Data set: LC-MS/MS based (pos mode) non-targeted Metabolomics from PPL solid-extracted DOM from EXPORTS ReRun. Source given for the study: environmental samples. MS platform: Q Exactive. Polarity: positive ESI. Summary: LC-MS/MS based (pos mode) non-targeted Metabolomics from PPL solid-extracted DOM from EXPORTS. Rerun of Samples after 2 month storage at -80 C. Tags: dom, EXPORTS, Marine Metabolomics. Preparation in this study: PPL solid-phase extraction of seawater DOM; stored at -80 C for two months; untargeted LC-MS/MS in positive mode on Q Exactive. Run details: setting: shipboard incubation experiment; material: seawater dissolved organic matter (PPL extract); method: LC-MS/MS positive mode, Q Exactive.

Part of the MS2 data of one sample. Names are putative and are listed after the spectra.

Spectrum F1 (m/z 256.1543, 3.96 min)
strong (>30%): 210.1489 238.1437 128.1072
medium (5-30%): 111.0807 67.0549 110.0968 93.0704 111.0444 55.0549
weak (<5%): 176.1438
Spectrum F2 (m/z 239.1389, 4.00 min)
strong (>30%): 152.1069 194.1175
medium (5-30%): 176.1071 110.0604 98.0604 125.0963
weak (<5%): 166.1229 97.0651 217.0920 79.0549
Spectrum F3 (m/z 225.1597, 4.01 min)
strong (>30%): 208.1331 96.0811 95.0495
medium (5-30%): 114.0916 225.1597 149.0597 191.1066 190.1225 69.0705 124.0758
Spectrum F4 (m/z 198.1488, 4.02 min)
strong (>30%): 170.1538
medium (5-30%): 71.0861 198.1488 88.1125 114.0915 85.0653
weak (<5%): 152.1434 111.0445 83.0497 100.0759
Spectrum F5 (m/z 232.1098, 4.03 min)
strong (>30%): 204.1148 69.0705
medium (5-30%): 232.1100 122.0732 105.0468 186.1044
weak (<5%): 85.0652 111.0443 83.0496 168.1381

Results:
F1 (256.1543): Likely formula C13H21NO4 ([M+H]+, ion C13H22NO4+).
F2 (239.1389): The ion is C12H19N2O3+.
F3 (225.1597): The ion is C12H21N2O2+.
F4 (198.1488): The ion is C11H20NO2+.
F5 (232.1098): The ion is C11H19ClNO2+.
